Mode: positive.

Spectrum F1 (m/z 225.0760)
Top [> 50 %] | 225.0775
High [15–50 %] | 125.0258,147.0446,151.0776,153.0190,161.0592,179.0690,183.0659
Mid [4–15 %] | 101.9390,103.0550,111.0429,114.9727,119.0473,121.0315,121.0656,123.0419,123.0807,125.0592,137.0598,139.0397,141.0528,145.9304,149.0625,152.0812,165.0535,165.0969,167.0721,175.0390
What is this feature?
Ion formula C11H13O5+; adduct and structure open. Eluted at 3.3 min.
Annotated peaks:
  103.0550 = C8H7+
  111.0429 = C6H7O2+
  119.0473 = C8H7O+
  121.0656 = C8H9O+
  123.0807 = C8H11O+
  125.0592 = C7H9O2+
  137.0598 = C8H9O2+
  139.0397 = C7H7O3+
  141.0528 = C7H9O3+
  147.0446 = C9H7O2+
  153.0190 = C7H5O4+
  161.0592 = C10H9O2+
  165.0535 = C9H9O3+
  167.0721 = C9H11O3+
  175.0390 = C10H7O3+
  179.0690 = C10H11O3+
  183.0659 = C9H11O4+
  225.0775 = C11H13O5+ precursor

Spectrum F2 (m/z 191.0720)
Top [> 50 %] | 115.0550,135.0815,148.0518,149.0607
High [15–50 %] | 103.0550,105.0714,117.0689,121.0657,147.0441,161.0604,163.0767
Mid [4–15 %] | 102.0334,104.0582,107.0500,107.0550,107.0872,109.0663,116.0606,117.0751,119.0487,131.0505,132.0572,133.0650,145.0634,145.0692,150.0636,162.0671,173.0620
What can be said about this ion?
Ion formula C11H11O3+; adduct and structure open. Eluted at 2.9 min.
Annotated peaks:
  103.0550 = C8H7+
  105.0714 = C8H9+
  107.0500 = C7H7O+
  107.0872 = C8H11+
  109.0663 = C7H9O+
  115.0550 = C9H7+
  117.0689 = C9H9+
  119.0487 = C8H7O+
  121.0657 = C8H9O+
  131.0505 = C9H7O+
  133.0650 = C9H9O+
  135.0815 = C9H11O+
  145.0634 = C10H9O+
  147.0441 = C9H7O2+
  149.0607 = C9H9O2+
  161.0604 = C10H9O2+
  163.0767 = C10H11O2+

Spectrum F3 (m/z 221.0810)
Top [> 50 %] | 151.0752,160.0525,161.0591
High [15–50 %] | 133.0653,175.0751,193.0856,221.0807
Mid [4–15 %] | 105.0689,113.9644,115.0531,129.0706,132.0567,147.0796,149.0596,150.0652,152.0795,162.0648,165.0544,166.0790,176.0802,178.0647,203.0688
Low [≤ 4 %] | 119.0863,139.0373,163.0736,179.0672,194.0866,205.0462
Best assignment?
Ion formula C12H13O4+; adduct and structure open. Eluted at 4.8 min.
Annotated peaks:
  105.0689 = C8H9+
  115.0531 = C9H7+
  129.0706 = C10H9+
  133.0653 = C9H9O+
  147.0796 = C10H11O+
  149.0596 = C9H9O2+
  151.0752 = C9H11O2+
  161.0591 = C10H9O2+
  165.0544 = C9H9O3+
  175.0751 = C11H11O2+
  193.0856 = C11H13O3+
  203.0688 = C12H11O3+
  221.0807 = C12H13O4+ precursor

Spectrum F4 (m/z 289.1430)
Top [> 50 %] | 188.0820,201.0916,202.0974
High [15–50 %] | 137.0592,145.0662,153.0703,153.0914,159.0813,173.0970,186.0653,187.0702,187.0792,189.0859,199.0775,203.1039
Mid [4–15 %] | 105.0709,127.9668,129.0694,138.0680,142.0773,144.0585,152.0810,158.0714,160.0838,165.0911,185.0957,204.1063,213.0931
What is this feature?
Ion formula C17H21O4+; adduct and structure open. Eluted at 4.7 min.
Annotated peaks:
  105.0709 = C8H9+
  129.0694 = C10H9+
  137.0592 = C8H9O2+
  145.0662 = C10H9O+
  153.0703 = C12H9+
  153.0914 = C9H13O2+
  159.0813 = C11H11O+
  165.0911 = C10H13O2+
  173.0970 = C12H13O+
  185.0957 = C13H13O+
  199.0775 = C13H11O2+
  201.0916 = C13H13O2+
  213.0931 = C14H13O2+

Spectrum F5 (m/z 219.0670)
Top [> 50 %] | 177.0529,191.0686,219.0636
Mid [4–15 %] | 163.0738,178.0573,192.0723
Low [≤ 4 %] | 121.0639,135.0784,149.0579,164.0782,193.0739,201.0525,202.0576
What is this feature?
Ion formula C12H11O4+; adduct and structure open. Eluted at 2.5 min.
Annotated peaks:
  163.0738 = C10H11O2+
  177.0529 = C10H9O3+
  191.0686 = C11H11O3+
  201.0525 = C12H9O3+
  219.0636 = C12H11O4+ precursor

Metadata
Organism listed for the study: Fungi
Instrument: Xevo G2-S QTof
Material: fungal culture extract
Method: Xevo G2-S QTof, C18 reverse phase, ESI positive
Medium: solid medium
Extract: ethyl acetate
Title: Fungi from Brazilian Amazon -.
Repository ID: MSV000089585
